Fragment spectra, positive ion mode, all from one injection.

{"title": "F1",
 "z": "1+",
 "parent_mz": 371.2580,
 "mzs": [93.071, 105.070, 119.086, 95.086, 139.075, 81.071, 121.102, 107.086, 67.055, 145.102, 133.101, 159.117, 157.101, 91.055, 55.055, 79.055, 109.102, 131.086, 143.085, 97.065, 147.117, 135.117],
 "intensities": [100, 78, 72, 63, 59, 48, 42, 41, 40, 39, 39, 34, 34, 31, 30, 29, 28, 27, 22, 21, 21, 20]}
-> Composition C24H35O3+; not identified further. Collision energy 27.5.
Peak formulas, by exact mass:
  159.117 = C12H15+
  157.101 = C12H13+
  147.117 = C11H15+
  145.102 = C11H13+
  143.085 = C11H11+
  139.075 = C8H11O2+
  135.117 = C10H15+
  133.101 = C10H13+
  131.086 = C10H11+
  121.102 = C9H13+
  119.086 = C9H11+
  109.102 = C8H13+
  107.086 = C8H11+
  105.070 = C8H9+
  97.065 = C6H9O+
  95.086 = C7H11+
  93.071 = C7H9+
  91.055 = C7H7+
  81.071 = C6H9+
  79.055 = C6H7+
  67.055 = C5H7+
  55.055 = C4H7+

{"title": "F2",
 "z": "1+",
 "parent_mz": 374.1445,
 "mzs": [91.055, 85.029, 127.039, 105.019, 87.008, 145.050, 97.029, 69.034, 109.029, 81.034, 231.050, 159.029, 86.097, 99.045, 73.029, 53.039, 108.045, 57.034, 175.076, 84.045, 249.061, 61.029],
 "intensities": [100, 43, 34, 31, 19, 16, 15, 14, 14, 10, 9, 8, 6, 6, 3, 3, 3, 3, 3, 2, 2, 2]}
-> Composition C16H24NO9+; not identified further. Likely class: Organooxygen compounds. Collision energy 27.5.
Peak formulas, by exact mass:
  231.050 = C9H11O7+
  159.029 = C6H7O5+
  145.050 = C6H9O4+
  127.039 = C6H7O3+
  109.029 = C6H5O2+
  105.019 = C3H5O4+
  99.045 = C5H7O2+
  97.029 = C5H5O2+
  91.055 = C7H7+
  87.008 = C3H3O3+
  85.029 = C4H5O2+
  81.034 = C5H5O+
  69.034 = C4H5O+

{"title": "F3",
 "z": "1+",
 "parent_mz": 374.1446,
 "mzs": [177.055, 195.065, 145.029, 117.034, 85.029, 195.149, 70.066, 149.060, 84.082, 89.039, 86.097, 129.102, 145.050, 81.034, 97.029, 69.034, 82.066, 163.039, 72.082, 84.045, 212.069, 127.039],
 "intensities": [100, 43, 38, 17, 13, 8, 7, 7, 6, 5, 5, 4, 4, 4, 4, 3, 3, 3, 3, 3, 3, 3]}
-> Composition C16H24NO9+; not identified further. Likely class: Organooxygen compounds. Collision energy 27.5.
Peak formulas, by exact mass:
  195.065 = C10H11O4+
  177.055 = C10H9O3+
  149.060 = C9H9O2+
  145.050 = C6H9O4+
  145.029 = C9H5O2+
  117.034 = C8H5O+
  89.039 = C7H5+
  85.029 = C4H5O2+

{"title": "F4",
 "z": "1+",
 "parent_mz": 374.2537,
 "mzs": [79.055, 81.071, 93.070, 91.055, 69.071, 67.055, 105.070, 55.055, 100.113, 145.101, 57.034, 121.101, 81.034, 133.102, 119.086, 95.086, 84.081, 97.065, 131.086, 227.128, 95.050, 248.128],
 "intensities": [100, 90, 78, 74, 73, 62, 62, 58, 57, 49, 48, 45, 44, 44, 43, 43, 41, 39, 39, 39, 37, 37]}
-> Composition C19H36NO6+; not identified further. Collision energy 27.5.
Peak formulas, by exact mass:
  227.128 = C12H19O4+
  145.101 = C11H13+
  133.102 = C10H13+
  131.086 = C10H11+
  121.101 = C9H13+
  119.086 = C9H11+
  105.070 = C8H9+
  97.065 = C6H9O+
  95.086 = C7H11+
  95.050 = C6H7O+
  93.070 = C7H9+
  91.055 = C7H7+
  81.071 = C6H9+
  81.034 = C5H5O+
  79.055 = C6H7+
  69.071 = C5H9+
  67.055 = C5H7+
  57.034 = C3H5O+
  55.055 = C4H7+

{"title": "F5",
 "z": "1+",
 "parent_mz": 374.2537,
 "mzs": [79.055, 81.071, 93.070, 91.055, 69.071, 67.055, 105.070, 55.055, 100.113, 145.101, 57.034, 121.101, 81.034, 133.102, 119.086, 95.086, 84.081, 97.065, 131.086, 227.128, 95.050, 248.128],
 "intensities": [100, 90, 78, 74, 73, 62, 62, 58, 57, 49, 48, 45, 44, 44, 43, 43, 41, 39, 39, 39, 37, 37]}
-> Composition C19H36NO6+; not identified further. Collision energy 27.5.
Peak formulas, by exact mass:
  227.128 = C12H19O4+
  145.101 = C11H13+
  133.102 = C10H13+
  131.086 = C10H11+
  121.101 = C9H13+
  119.086 = C9H11+
  105.070 = C8H9+
  97.065 = C6H9O+
  95.086 = C7H11+
  95.050 = C6H7O+
  93.070 = C7H9+
  91.055 = C7H7+
  81.071 = C6H9+
  81.034 = C5H5O+
  79.055 = C6H7+
  69.071 = C5H9+
  67.055 = C5H7+
  57.034 = C3H5O+
  55.055 = C4H7+

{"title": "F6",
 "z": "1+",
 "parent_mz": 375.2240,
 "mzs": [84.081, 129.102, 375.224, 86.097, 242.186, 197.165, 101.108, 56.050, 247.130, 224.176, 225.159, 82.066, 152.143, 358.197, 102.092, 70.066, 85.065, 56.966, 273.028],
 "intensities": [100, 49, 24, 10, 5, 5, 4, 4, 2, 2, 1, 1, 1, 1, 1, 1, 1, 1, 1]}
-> C16H31N4O6+; most likely C16H30N4O6 as [M+H]+. No structure assigned. Collision energy 27.5.
Peak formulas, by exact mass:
  375.224 = C16H31N4O6+ (precursor)
  242.186 = C12H24N3O2+
  197.165 = C11H21N2O+
  129.102 = C6H13N2O+
  101.108 = C5H13N2+
  86.097 = C5H12N+
  84.081 = C5H10N+
  56.050 = C3H6N+
Structure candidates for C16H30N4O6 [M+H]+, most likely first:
  Lys-Glu-Val, CC(C)C(NC(=O)C(CCC(=O)O)NC(=O)C(N)CCCCN)C(=O)O: 49%
  Glu-Lys-Val, CC(C)C(NC(=O)C(CCCCN)NC(=O)C(N)CCC(=O)O)C(=O)O: 4%
  not listed: 47%

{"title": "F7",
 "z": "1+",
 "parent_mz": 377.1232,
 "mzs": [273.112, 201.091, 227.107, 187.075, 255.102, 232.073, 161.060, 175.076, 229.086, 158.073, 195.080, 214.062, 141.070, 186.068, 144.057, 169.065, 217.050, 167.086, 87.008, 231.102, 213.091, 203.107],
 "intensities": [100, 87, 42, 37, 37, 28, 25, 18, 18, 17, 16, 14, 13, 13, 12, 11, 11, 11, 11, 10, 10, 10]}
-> C19H21O8+; most likely C19H20O8 as [M+H]+. No structure assigned. Collision energy 27.5.
Peak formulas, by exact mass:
  273.112 = C16H17O4+
  255.102 = C16H15O3+
  232.073 = C13H12O4+•
  231.102 = C14H15O3+
  229.086 = C14H13O3+
  227.107 = C15H15O2+
  217.050 = C12H9O4+
  214.062 = C13H10O3+•
  213.091 = C14H13O2+
  203.107 = C13H15O2+
  201.091 = C13H13O2+
  195.080 = C14H11O+
  187.075 = C12H11O2+
  186.068 = C12H10O2+•
  175.076 = C11H11O2+
  169.065 = C12H9O+
  167.086 = C13H11+
  161.060 = C10H9O2+
  158.073 = C11H10O+•
  144.057 = C10H8O+•
  141.070 = C11H9+
  87.008 = C3H3O3+

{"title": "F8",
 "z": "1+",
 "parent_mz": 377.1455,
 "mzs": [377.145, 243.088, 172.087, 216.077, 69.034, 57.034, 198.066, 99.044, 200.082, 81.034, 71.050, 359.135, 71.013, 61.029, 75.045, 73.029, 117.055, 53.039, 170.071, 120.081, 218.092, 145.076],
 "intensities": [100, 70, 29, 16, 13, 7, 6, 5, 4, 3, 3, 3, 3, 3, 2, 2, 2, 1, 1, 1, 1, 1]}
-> Riboflavin, C17H20N4O6, [M+H]+, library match (level 2). SMILES OC(CO)C(O)C(O)Cn1c2nc(=O)[nH]c(=O)c-2nc2cc(C)c(C)cc21. Collision energy 27.5.
Peak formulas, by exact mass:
  377.145 = C17H21N4O6+ (precursor)
  216.077 = C11H10N3O2+
  200.082 = C11H10N3O+
  198.066 = C11H8N3O+
  172.087 = C10H10N3+
  117.055 = C5H9O3+
  99.044 = C5H7O2+
  81.034 = C5H5O+
  75.045 = C3H7O2+
  73.029 = C3H5O2+
  71.050 = C4H7O+
  71.013 = C3H3O2+
  69.034 = C4H5O+
  61.029 = C2H5O2+
  57.034 = C3H5O+
  53.039 = C4H5+

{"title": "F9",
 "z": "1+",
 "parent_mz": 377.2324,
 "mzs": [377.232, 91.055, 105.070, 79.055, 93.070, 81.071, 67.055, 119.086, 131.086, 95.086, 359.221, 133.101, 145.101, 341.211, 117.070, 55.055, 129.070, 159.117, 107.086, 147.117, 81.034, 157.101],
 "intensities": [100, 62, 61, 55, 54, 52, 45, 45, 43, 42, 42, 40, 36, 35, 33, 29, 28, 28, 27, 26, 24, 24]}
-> Composition C22H33O5+; not identified further. Collision energy 27.5.
Peak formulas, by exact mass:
  377.232 = C22H33O5+ (precursor)
  159.117 = C12H15+
  157.101 = C12H13+
  147.117 = C11H15+
  145.101 = C11H13+
  133.101 = C10H13+
  131.086 = C10H11+
  129.070 = C10H9+
  119.086 = C9H11+
  117.070 = C9H9+
  107.086 = C8H11+
  105.070 = C8H9+
  95.086 = C7H11+
  93.070 = C7H9+
  91.055 = C7H7+
  81.071 = C6H9+
  81.034 = C5H5O+
  79.055 = C6H7+
  67.055 = C5H7+
  55.055 = C4H7+

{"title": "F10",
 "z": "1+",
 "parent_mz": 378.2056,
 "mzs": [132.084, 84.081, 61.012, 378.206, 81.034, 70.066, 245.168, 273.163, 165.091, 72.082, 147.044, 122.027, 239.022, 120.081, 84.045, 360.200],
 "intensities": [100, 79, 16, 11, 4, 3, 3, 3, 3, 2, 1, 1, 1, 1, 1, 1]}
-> C16H32N3O5S+; most likely C16H31N3O5S as [M+H]+. No structure assigned. Collision energy 27.5.
Peak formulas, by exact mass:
  378.206 = C16H32N3O5S+ (precursor)
  132.084 = C6H14NS+
  84.081 = C5H10N+
  61.012 = C2H5S+

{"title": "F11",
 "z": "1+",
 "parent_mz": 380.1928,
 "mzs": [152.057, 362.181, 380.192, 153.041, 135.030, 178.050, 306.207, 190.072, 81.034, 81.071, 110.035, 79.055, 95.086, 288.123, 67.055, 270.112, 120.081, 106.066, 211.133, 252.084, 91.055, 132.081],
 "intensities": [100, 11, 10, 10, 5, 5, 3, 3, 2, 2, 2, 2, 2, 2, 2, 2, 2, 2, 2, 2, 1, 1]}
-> C17H26N5O5+; most likely C17H25N5O5 as [M+H]+. No structure assigned. Collision energy 27.5.
Peak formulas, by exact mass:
  380.192 = C17H26N5O5+ (precursor)
  178.050 = C9H8NO3+
  153.041 = C5H5N4O2+
  152.057 = C5H6N5O+
  135.030 = C5H3N4O+

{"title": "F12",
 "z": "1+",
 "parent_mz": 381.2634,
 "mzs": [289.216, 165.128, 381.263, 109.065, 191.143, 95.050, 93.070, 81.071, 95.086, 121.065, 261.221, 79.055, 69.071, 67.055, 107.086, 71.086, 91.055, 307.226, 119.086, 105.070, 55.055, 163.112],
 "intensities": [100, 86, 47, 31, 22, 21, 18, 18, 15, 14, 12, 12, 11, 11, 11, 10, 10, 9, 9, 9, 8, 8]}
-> C22H37O5+; most likely C22H36O5 as [M+H]+. No structure assigned. Collision energy 27.5.
Peak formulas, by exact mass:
  381.263 = C22H37O5+ (precursor)
  289.216 = C19H29O2+ (loss of C3H8O3)
  261.221 = C18H29O+
  191.143 = C13H19O+
  165.128 = C11H17O+
  163.112 = C11H15O+
  121.065 = C8H9O+
  119.086 = C9H11+
  109.065 = C7H9O+
  107.086 = C8H11+
  105.070 = C8H9+
  95.086 = C7H11+
  95.050 = C6H7O+
  93.070 = C7H9+
  91.055 = C7H7+
  81.071 = C6H9+
  79.055 = C6H7+
  71.086 = C5H11+
  69.071 = C5H9+
  67.055 = C5H7+
  55.055 = C4H7+

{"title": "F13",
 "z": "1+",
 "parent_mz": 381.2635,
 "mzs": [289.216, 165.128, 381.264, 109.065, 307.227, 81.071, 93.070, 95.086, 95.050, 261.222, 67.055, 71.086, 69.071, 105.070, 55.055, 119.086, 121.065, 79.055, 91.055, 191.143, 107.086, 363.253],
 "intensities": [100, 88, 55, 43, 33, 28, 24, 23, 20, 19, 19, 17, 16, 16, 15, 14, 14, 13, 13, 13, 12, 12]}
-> C22H37O5+; most likely C22H36O5 as [M+H]+. No structure assigned. Collision energy 27.5.
Peak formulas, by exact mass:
  381.264 = C22H37O5+ (precursor)
  307.227 = C19H31O3+ (loss of C3H6O2)
  289.216 = C19H29O2+ (loss of C3H8O3)
  261.222 = C18H29O+
  191.143 = C13H19O+
  165.128 = C11H17O+
  121.065 = C8H9O+
  119.086 = C9H11+
  109.065 = C7H9O+
  107.086 = C8H11+
  105.070 = C8H9+
  95.086 = C7H11+
  95.050 = C6H7O+
  93.070 = C7H9+
  91.055 = C7H7+
  81.071 = C6H9+
  79.055 = C6H7+
  71.086 = C5H11+
  69.071 = C5H9+
  67.055 = C5H7+
  55.055 = C4H7+

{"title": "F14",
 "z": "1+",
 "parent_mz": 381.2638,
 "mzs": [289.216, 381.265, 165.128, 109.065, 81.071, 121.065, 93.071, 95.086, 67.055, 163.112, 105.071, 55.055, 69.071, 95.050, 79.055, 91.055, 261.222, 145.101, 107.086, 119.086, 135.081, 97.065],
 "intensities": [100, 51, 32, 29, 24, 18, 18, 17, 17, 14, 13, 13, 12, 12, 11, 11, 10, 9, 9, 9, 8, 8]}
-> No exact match. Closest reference: Protolichesterinic acid, C=C1C(=O)OC(CCCCCCCCCCCCC)C1C(=O)O ([M+H]+ 325.2373), shifted by +56.0262 (+C3H4O). That gives C22H36O5 ([M+H]+). Treat the relationship as a lead only. Collision energy 27.5.
Peak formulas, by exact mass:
  381.265 = C22H37O5+ (precursor)
  289.216 = C19H29O2+ (loss of C3H8O3)
  261.222 = C18H29O+
  165.128 = C11H17O+
  163.112 = C11H15O+
  145.101 = C11H13+
  135.081 = C9H11O+
  121.065 = C8H9O+
  119.086 = C9H11+
  109.065 = C7H9O+
  107.086 = C8H11+
  105.071 = C8H9+
  95.086 = C7H11+
  95.050 = C6H7O+
  93.071 = C7H9+
  91.055 = C7H7+
  81.071 = C6H9+
  79.055 = C6H7+
  69.071 = C5H9+
  67.055 = C5H7+
  55.055 = C4H7+

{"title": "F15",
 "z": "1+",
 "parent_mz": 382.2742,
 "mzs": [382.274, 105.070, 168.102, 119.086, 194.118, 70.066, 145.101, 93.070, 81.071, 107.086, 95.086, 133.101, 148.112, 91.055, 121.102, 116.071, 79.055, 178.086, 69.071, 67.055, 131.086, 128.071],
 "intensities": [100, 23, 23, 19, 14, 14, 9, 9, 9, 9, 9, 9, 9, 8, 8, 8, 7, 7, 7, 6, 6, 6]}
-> Composition C25H36NO2+; not identified further. Collision energy 27.5.
Peak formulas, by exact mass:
  382.274 = C25H36NO2+ (precursor)
  194.118 = C11H16NO2+
  178.086 = C10H12NO2+
  168.102 = C9H14NO2+
  148.112 = C10H14N+
  145.101 = C11H13+
  133.101 = C10H13+
  131.086 = C10H11+
  128.071 = C6H10NO2+
  121.102 = C9H13+
  119.086 = C9H11+
  116.071 = C5H10NO2+
  107.086 = C8H11+
  105.070 = C8H9+
  95.086 = C7H11+
  93.070 = C7H9+
  91.055 = C7H7+
  81.071 = C6H9+
  79.055 = C6H7+
  70.066 = C4H8N+
  69.071 = C5H9+
  67.055 = C5H7+

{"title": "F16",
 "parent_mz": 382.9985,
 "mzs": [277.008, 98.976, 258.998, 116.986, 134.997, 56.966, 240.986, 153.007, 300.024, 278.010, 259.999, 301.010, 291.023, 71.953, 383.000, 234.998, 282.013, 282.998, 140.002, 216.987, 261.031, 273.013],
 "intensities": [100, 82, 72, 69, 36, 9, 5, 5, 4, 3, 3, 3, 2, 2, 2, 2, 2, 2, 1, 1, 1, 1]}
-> Not annotated. Collision energy 27.5.

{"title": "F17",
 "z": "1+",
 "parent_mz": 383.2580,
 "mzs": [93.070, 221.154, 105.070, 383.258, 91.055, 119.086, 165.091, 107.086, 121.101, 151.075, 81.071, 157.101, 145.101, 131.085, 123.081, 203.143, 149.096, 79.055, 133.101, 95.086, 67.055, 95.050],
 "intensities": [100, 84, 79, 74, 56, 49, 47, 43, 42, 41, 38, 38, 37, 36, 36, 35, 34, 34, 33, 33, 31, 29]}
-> C25H35O3+; most likely C25H34O3 as [M+H]+. No structure assigned. Likely class: Prenol lipids. Collision energy 27.5.
Peak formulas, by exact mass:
  383.258 = C25H35O3+ (precursor)
  221.154 = C14H21O2+
  203.143 = C14H19O+
  165.091 = C10H13O2+
  157.101 = C12H13+
  151.075 = C9H11O2+
  149.096 = C10H13O+
  145.101 = C11H13+
  133.101 = C10H13+
  131.085 = C10H11+
  123.081 = C8H11O+
  121.101 = C9H13+
  119.086 = C9H11+
  107.086 = C8H11+
  105.070 = C8H9+
  95.086 = C7H11+
  95.050 = C6H7O+
  93.070 = C7H9+
  91.055 = C7H7+
  81.071 = C6H9+
  79.055 = C6H7+
  67.055 = C5H7+
Structure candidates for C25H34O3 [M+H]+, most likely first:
  5,6-epoxy-3-hydroxy-5,6-dihydro-12'-apo-beta-caroten-12'-al, CC(C=O)=CC=CC=C(C)C=CC=C(C)C=CC12OC1(C)CC(O)CC2(C)C: 25%
  CC(C=O)=CC=CC=C(C)C=CC=C(C)C=C=C1C(C)(C)CC(O)CC1(C)O: 4%
  CC(C=CC=C(C)C=CC1=C(C)C(=O)C(O)CC1(C)C)=CC=CC=C(C)CO (in silico): 3%
  not listed: 68%

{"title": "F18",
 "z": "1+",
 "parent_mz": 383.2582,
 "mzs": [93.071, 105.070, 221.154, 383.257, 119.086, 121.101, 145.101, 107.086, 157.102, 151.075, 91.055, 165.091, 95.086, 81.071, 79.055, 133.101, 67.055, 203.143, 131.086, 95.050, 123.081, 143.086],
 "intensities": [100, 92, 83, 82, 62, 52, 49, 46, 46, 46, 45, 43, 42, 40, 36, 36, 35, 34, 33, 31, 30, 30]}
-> C25H35O3+; most likely C25H34O3 as [M+H]+. No structure assigned. Likely class: Prenol lipids. Collision energy 27.5.
Peak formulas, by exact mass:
  383.257 = C25H35O3+ (precursor)
  221.154 = C14H21O2+
  203.143 = C14H19O+
  165.091 = C10H13O2+
  157.102 = C12H13+
  151.075 = C9H11O2+
  145.101 = C11H13+
  143.086 = C11H11+
  133.101 = C10H13+
  131.086 = C10H11+
  123.081 = C8H11O+
  121.101 = C9H13+
  119.086 = C9H11+
  107.086 = C8H11+
  105.070 = C8H9+
  95.086 = C7H11+
  95.050 = C6H7O+
  93.071 = C7H9+
  91.055 = C7H7+
  81.071 = C6H9+
  79.055 = C6H7+
  67.055 = C5H7+
Structure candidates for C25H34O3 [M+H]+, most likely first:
  5,6-epoxy-3-hydroxy-5,6-dihydro-12'-apo-beta-caroten-12'-al, CC(C=O)=CC=CC=C(C)C=CC=C(C)C=CC12OC1(C)CC(O)CC2(C)C: 25%
  CC(C=O)=CC=CC=C(C)C=CC=C(C)C=C=C1C(C)(C)CC(O)CC1(C)O: 4%
  CC(C=CC=C(C)C=CC1=C(C)C(=O)C(O)CC1(C)C)=CC=CC=C(C)CO (in silico): 3%
  not listed: 68%

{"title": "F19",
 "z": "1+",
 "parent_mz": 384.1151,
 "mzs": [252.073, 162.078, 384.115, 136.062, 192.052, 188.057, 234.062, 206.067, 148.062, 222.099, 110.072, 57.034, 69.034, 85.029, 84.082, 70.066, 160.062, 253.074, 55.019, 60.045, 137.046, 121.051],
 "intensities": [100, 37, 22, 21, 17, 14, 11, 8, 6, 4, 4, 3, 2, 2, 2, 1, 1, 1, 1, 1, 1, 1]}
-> S-N6-succinyladenosine, C14H17N5O8, [M+H]+, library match (level 2). SMILES C(C(=O)O)C(Nc1ncnc2c1ncn2C1OC(CO)C(O)C1O)C(=O)O. Collision energy 27.5.
Peak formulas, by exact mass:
  384.115 = C14H18N5O8+ (precursor)
  252.073 = C9H10N5O4+
  234.062 = C9H8N5O3+
  192.052 = C7H6N5O2+
  188.057 = C8H6N5O+
  162.078 = C7H8N5+
  136.062 = C5H6N5+ protonated adenine
  85.029 = C4H5O2+
  57.034 = C3H5O+

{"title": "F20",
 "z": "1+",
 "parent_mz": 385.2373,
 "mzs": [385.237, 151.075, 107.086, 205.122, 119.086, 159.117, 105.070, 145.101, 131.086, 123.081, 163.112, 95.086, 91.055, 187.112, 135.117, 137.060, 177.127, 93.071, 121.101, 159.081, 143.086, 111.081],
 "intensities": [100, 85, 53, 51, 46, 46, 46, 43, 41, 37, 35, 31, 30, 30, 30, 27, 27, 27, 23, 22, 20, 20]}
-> Composition C24H33O4+; not identified further. Collision energy 27.5.
Peak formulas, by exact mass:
  385.237 = C24H33O4+ (precursor)
  205.122 = C13H17O2+
  187.112 = C13H15O+
  177.127 = C12H17O+
  163.112 = C11H15O+
  159.117 = C12H15+
  159.081 = C11H11O+
  151.075 = C9H11O2+
  145.101 = C11H13+
  143.086 = C11H11+
  137.060 = C8H9O2+
  135.117 = C10H15+
  131.086 = C10H11+
  123.081 = C8H11O+
  121.101 = C9H13+
  119.086 = C9H11+
  111.081 = C7H11O+
  107.086 = C8H11+
  105.070 = C8H9+
  95.086 = C7H11+
  93.071 = C7H9+
  91.055 = C7H7+

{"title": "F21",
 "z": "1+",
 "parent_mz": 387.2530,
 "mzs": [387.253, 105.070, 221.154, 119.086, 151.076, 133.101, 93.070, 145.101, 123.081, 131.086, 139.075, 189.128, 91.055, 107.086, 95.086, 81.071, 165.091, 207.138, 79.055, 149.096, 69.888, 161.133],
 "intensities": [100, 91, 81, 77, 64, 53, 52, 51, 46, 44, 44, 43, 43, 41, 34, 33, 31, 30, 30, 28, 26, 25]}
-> Composition C24H35O4+; not identified further. Collision energy 27.5.
Peak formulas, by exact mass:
  387.253 = C24H35O4+ (precursor)
  221.154 = C14H21O2+
  207.138 = C13H19O2+
  189.128 = C13H17O+
  165.091 = C10H13O2+
  161.133 = C12H17+
  151.076 = C9H11O2+
  149.096 = C10H13O+
  145.101 = C11H13+
  139.075 = C8H11O2+
  133.101 = C10H13+
  131.086 = C10H11+
  123.081 = C8H11O+
  119.086 = C9H11+
  107.086 = C8H11+
  105.070 = C8H9+
  95.086 = C7H11+
  93.070 = C7H9+
  91.055 = C7H7+
  81.071 = C6H9+
  79.055 = C6H7+

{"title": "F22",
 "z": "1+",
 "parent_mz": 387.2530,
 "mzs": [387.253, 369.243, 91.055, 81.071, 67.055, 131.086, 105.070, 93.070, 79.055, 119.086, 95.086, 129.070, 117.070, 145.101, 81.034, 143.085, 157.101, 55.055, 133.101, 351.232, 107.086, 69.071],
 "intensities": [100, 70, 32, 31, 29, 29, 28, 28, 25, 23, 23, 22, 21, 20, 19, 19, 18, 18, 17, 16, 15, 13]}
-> Composition C24H35O4+; not identified further. Collision energy 27.5.
Peak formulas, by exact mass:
  387.253 = C24H35O4+ (precursor)
  369.243 = C24H33O3+ (loss of H2O)
  351.232 = C24H31O2+ (loss of 2 H2O)
  157.101 = C12H13+
  145.101 = C11H13+
  143.085 = C11H11+
  133.101 = C10H13+
  131.086 = C10H11+
  129.070 = C10H9+
  119.086 = C9H11+
  117.070 = C9H9+
  107.086 = C8H11+
  105.070 = C8H9+
  95.086 = C7H11+
  93.070 = C7H9+
  91.055 = C7H7+
  81.071 = C6H9+
  81.034 = C5H5O+
  79.055 = C6H7+
  69.071 = C5H9+
  67.055 = C5H7+
  55.055 = C4H7+

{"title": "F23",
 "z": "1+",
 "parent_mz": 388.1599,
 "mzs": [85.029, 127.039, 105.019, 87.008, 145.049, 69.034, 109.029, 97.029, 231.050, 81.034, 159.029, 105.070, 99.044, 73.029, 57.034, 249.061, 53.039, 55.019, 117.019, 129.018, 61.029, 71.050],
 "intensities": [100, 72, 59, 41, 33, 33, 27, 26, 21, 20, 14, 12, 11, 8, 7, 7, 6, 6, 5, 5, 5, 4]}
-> C17H26NO9+; most likely C17H22O9 as [M+NH4]+. No structure assigned. Likely class: Organooxygen compounds. Collision energy 27.5.
Peak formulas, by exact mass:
  249.061 = C9H13O8+
  231.050 = C9H11O7+
  159.029 = C6H7O5+
  145.049 = C6H9O4+
  129.018 = C5H5O4+
  127.039 = C6H7O3+
  117.019 = C4H5O4+
  109.029 = C6H5O2+
  105.070 = C8H9+
  105.019 = C3H5O4+
  99.044 = C5H7O2+
  97.029 = C5H5O2+
  87.008 = C3H3O3+
  85.029 = C4H5O2+
  81.034 = C5H5O+
  73.029 = C3H5O2+
  71.050 = C4H7O+
  69.034 = C4H5O+
  61.029 = C2H5O2+
  57.034 = C3H5O+
  55.019 = C3H3O+
  53.039 = C4H5+
Structure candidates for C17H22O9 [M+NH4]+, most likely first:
  O=C(O)CC(=O)OCC1OC(OCCc2ccccc2)C(O)C(O)C1O (in silico): 15%
  not listed: 85%

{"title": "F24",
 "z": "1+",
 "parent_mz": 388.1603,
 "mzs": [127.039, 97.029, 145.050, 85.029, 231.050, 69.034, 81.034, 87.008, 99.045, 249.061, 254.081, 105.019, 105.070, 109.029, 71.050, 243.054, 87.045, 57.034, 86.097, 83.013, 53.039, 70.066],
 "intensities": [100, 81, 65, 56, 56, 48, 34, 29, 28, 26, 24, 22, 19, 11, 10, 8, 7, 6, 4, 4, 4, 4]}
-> Composition C17H26NO9+; not identified further. Likely class: Organooxygen compounds. Collision energy 27.5.
Peak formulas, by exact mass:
  254.081 = C15H12NO3+
  249.061 = C9H13O8+
  231.050 = C9H11O7+
  145.050 = C6H9O4+
  127.039 = C6H7O3+
  109.029 = C6H5O2+
  105.070 = C8H9+
  105.019 = C3H5O4+
  99.045 = C5H7O2+
  97.029 = C5H5O2+
  87.045 = C4H7O2+
  87.008 = C3H3O3+
  85.029 = C4H5O2+
  83.013 = C4H3O2+
  81.034 = C5H5O+
  71.050 = C4H7O+
  69.034 = C4H5O+
  57.034 = C3H5O+
  53.039 = C4H5+

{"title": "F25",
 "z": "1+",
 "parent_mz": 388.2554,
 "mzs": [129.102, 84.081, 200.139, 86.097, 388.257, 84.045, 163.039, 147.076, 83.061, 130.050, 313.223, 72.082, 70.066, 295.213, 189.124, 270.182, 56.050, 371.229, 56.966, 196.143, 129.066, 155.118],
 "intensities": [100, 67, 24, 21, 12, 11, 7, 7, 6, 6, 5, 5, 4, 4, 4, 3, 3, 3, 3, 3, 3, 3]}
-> C17H34N5O5+; most likely C17H33N5O5 as [M+H]+. No structure assigned. Likely class: Polypeptides. Collision energy 27.5.
Peak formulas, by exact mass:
  388.257 = C17H34N5O5+ (precursor)
  313.223 = C15H29N4O3+ (loss of C2H5NO2)
  200.139 = C9H18N3O2+
  163.039 = C9H7O3+
  147.076 = C5H11N2O3+
  130.050 = C5H8NO3+
  129.102 = C6H13N2O+
  86.097 = C5H12N+
  84.081 = C5H10N+
  84.045 = C4H6NO+
  83.061 = C4H7N2+
  72.082 = C4H10N+
Structure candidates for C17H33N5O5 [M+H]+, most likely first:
  Lys-Leu-Gln, CC(C)CC(NC(=O)C(N)CCCCN)C(=O)NC(CCC(N)=O)C(=O)O: 8%
  Lys-Ile-Gln, CCC(C)C(NC(=O)C(N)CCCCN)C(=O)NC(CCC(N)=O)C(=O)O: 3%
  not listed: 89%

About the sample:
Species named by the depositors: Raphanus sativus
Acquired on: Q Exactive
Study: Reference metabolome of Raphanus sativus, several tissues, redundant spectra removed
